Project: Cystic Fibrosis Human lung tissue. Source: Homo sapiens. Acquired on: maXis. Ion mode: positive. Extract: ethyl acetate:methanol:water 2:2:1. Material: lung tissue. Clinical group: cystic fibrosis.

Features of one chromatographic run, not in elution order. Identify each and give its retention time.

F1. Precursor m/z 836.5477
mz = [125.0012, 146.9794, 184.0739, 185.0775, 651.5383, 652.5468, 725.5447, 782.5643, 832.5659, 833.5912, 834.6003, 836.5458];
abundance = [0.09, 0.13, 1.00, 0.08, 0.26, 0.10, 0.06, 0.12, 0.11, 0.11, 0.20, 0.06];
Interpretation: Ion C46H79NO10P+, likely [M+H]+ of C46H78NO10P; structure open. Class: Glycerophospholipids. RT = 15.8 min

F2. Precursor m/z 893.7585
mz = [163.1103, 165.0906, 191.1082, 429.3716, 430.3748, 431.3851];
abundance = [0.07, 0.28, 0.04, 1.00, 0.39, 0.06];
ion = ["", "C10H13O2+", "", "C29H49O2+", "", "C29H51O2+"]
Interpretation: Ion formula C58H101O6+; adduct and structure open. RT = 12.6 min

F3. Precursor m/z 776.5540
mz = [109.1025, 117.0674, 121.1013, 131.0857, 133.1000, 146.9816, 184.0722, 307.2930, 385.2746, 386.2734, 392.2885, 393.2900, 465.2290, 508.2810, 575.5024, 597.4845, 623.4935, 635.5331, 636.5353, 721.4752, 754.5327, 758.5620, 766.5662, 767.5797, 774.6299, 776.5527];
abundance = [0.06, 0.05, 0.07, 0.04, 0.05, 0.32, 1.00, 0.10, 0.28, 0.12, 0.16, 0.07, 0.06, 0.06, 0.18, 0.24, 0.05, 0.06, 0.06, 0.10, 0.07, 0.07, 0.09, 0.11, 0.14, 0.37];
ion = ["", "", "C9H13+", "C10H11+", "C10H13+", "", "", "", "C25H37O3+", "", "", "", "", "C27H43NO6P+", "C37H67O4+", "", "", "", "", "", "", "", "", "", "", "C45H79NO7P+ precursor"]
Interpretation: Ion formula C45H79NO7P+; adduct and structure open. Class: Glycerophospholipids. RT = 16.8 min

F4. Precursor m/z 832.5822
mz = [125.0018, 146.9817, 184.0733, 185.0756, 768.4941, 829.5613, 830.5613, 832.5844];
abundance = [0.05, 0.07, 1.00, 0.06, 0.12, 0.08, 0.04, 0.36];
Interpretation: Ion formula C46H84NNaO8P+; adduct and structure open. Class: Glycerophospholipids. Another ion of the same compound would help confirm this. RT = 14.0 min

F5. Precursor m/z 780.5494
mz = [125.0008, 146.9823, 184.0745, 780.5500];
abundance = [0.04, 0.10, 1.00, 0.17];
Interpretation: Ion formula C42H80NNaO8P+; adduct and structure open. Another ion of the same compound would help confirm this. RT = 16.8 min

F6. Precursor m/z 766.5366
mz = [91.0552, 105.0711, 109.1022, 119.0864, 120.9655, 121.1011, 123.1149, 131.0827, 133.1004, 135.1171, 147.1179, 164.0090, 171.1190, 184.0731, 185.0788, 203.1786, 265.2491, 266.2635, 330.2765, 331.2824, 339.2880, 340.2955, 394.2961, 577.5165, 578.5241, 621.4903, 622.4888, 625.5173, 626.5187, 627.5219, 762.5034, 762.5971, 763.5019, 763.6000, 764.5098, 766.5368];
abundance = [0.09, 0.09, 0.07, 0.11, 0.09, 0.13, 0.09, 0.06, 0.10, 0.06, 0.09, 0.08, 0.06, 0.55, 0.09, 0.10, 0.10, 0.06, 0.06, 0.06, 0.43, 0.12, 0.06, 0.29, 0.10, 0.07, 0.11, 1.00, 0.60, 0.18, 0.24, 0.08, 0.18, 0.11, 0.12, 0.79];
ion = ["C7H7+", "", "C8H13+", "C9H11+", "", "C9H13+", "", "", "C10H13+", "C10H15+", "", "", "", "", "", "C15H23+", "", "", "", "C19H39O4+", "C21H39O3+", "", "C23H40NO4+", "C37H69O4+", "", "C41H65O4+", "", "C41H69O4+", "", "", "", "", "", "", "", "C43H77NO8P+ precursor"]
Interpretation: Ion formula C43H77NO8P+; adduct and structure open. Class: Glycerophospholipids. RT = 13.4 min

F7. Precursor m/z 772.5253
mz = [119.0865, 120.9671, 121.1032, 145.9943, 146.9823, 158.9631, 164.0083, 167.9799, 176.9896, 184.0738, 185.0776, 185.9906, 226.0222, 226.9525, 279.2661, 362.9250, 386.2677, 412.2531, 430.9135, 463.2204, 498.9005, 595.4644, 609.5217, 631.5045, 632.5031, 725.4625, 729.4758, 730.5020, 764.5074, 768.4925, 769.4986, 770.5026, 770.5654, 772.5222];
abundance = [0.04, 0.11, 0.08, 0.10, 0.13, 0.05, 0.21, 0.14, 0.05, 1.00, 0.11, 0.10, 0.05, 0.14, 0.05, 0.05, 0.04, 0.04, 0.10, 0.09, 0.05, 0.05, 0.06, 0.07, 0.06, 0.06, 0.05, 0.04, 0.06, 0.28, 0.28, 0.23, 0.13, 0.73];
ion = ["C9H11+", "", "", "", "", "", "C2H8NNaO4P+", "", "", "", "", "", "C7H10NNaO4P+", "", "", "", "", "", "", "C23H37NaO6P+", "", "", "", "C41H68NaO3+", "", "", "", "", "", "", "", "", "", "C43H76NNaO7P+ precursor"]
Interpretation: Ion formula C43H76NNaO7P+; adduct and structure open. Class: Glycerophospholipids. Another ion of the same compound would help confirm this. RT = 14.2 min

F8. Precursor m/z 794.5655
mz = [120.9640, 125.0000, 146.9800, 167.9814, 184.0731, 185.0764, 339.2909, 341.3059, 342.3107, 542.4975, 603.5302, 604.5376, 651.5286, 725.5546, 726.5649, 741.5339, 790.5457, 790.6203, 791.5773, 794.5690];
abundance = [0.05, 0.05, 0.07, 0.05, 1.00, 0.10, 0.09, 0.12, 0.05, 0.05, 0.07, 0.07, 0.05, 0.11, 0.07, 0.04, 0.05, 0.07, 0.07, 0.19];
ion = ["", "", "", "", "", "", "C21H39O3+", "C21H41O3+", "", "", "", "", "", "", "", "", "", "", "", "C45H81NO8P+ precursor"]
Interpretation: Ion C45H81NO8P+, likely [M+H]+ of C45H80NO8P; structure open. Class: Glycerophospholipids. RT = 14.0 min

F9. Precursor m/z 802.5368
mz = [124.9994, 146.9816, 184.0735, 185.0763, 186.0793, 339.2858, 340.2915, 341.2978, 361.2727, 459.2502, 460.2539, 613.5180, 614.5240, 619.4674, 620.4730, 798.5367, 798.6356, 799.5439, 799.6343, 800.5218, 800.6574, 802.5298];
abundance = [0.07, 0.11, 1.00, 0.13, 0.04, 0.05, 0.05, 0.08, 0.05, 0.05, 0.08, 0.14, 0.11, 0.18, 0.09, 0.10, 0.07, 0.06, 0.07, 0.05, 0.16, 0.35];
ion = ["", "", "", "", "", "", "", "", "C23H37O3+", "C23H40O7P+", "", "C40H69O4+", "", "", "", "", "", "", "", "", "", "C46H77NO8P+ precursor"]
Interpretation: Lipid PC 38:8 (C46H76NO8P, [M+H]+); chains and positions are not fixed. RT = 12.4 min

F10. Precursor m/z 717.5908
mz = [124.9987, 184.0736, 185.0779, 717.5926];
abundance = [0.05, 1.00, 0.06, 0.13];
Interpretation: Ion C40H82N2O6P+, likely [M+H]+ of C40H81N2O6P; structure open. RT = 17.0 min

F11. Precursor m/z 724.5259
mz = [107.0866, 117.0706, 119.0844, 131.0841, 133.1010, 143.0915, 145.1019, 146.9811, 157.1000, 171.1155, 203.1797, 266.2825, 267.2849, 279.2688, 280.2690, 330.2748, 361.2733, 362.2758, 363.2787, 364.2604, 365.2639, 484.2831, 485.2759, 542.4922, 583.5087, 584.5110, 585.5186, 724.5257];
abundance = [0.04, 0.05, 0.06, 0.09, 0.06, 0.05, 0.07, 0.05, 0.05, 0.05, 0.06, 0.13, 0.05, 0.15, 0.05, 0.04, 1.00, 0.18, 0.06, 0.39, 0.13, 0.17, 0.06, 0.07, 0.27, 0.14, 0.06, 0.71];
ion = ["C8H11+", "C9H9+", "C9H11+", "", "C10H13+", "", "C11H13+", "", "C12H13+", "C13H15+", "C15H23+", "C18H36N+", "", "C19H35O+", "", "", "C23H37O3+", "", "", "C18H39NO4P+", "", "C25H43NO6P+", "", "C36H64NO2+", "C39H67O3+", "", "", "C41H75NO7P+ precursor"]
Interpretation: Lipid PE O-36:5 (C41H74NO7P, [M+H]+); chains and positions are not fixed. RT = 14.0 min

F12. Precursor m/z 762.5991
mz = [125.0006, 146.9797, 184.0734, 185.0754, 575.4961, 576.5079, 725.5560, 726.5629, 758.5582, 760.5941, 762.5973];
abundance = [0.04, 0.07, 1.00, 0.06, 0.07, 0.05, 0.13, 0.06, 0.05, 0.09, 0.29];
ion = ["", "", "", "", "", "C33H71NO4P+", "", "", "", "", ""]
Interpretation: Ion C42H85NO8P+, likely [M+H]+ of C42H84NO8P; structure open. Class: Glycerophospholipids. RT = 15.4 min

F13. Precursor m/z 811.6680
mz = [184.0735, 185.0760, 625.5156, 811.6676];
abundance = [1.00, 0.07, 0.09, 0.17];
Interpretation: Lipid: SM 42:3;O2 (C47H91N2O6P, [M+H]+). RT = 12.4 min

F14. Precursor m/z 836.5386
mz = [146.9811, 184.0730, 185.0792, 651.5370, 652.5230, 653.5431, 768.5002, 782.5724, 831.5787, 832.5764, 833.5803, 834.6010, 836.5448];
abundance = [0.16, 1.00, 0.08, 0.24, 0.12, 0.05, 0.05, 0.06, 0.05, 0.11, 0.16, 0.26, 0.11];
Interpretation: Ion C46H79NO10P+, likely [M+H]+ of C46H78NO10P; structure open. Class: Glycerophospholipids. RT = 15.7 min

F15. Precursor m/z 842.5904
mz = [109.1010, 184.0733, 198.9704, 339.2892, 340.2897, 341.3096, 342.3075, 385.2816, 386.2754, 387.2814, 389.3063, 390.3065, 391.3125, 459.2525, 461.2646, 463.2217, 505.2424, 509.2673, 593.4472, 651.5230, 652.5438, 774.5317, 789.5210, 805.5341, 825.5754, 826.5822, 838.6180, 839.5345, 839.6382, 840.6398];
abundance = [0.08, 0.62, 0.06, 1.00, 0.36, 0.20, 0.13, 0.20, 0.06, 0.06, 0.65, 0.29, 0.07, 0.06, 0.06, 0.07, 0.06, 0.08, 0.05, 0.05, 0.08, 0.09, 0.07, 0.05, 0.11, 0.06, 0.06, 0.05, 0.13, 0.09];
ion = ["C8H13+", "", "", "C21H39O3+", "", "C24H39N+•", "", "", "", "", "C25H41O3+", "", "", "", "C23H42O7P+", "C25H36O6P+", "", "", "", "", "C39H75NO4P+", "C41H77NO10P+", "", "", "", "", "", "", "", ""]
Interpretation: Ion formula C46H85NO10P+; adduct and structure open. RT = 12.3 min

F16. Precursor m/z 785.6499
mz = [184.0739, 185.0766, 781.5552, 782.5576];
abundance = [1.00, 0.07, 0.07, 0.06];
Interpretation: Level 3: SM 40:2;O2 | C45H89N2O6P | [M+H]+. Sum composition; the individual chains are not resolved. RT = 13.0 min

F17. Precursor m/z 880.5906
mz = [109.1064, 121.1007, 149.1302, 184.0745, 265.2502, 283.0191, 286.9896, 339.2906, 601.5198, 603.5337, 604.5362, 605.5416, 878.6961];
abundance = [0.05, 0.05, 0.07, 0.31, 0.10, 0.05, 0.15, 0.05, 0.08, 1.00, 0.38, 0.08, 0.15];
ion = ["", "C9H13+", "", "", "", "C8H12O9P+", "", "C21H39O3+", "C39H69O4+", "C39H71O4+", "", "", ""]
Interpretation: Level 3: PI 36:2 | C45H83O13P | [M+NH4]+. RT = 12.2 min

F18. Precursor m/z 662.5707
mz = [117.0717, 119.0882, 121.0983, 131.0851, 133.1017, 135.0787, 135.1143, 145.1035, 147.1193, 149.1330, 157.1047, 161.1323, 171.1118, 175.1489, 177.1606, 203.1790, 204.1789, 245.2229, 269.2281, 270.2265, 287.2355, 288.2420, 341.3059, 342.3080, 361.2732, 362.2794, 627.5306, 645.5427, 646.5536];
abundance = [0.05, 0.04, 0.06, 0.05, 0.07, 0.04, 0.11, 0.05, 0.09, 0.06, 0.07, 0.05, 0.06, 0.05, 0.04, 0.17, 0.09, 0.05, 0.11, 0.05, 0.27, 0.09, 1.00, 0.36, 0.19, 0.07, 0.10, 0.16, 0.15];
ion = ["", "", "", "C10H11+", "C10H13+", "", "", "", "", "C11H17+", "", "C12H17+", "", "C13H19+", "", "C15H23+", "", "", "", "", "C20H31O+", "", "C21H41O3+", "", "C23H37O3+", "", "C41H71O4+", "C41H73O5+", "C41H74O5+•"]
Interpretation: diacylglycerol; DG 18:0_20:4; C41H72O5; [M+NH4]+. RT = 12.6 min
